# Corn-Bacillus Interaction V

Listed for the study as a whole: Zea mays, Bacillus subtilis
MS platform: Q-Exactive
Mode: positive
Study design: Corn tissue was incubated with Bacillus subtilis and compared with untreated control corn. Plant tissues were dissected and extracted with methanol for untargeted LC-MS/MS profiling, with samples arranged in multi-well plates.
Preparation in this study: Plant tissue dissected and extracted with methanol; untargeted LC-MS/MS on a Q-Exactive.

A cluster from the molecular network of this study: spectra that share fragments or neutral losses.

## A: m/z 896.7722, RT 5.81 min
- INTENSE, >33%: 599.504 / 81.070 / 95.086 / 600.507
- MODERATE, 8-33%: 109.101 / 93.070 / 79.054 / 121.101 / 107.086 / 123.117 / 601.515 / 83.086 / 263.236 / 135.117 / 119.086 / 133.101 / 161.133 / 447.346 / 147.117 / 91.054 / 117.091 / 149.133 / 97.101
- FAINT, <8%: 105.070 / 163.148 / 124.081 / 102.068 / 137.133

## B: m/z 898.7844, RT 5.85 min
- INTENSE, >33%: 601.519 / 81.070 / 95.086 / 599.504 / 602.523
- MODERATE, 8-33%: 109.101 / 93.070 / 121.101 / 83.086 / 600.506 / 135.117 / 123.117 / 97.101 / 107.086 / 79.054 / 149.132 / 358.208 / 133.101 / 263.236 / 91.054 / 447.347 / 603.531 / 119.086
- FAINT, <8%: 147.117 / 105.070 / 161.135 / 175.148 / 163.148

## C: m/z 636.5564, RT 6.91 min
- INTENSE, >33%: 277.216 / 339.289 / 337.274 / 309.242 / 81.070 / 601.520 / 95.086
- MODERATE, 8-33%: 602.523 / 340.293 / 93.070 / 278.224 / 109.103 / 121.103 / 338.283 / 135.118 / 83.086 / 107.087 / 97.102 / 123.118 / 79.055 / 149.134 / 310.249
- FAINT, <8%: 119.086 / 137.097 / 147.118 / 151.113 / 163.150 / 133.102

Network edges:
B vs A: delta m/z 2.012, +H2
B vs C: delta m/z 262.228, +C18H30O

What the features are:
A: Assigned ions: 599.504 C39H67O4+, 81.070 C6H9+. [M+NH4]+ of TG 54:6, C57H98O6 (rule-based lipid annotation).
B: Assigned ions: 601.519 C39H69O4+, 81.070 C6H9+. triacylglycerol; TG 54:5; C57H100O6; [M+NH4]+.
C: diacylglycerol; DG 36:3; C39H70O5; [M+NH4]+.
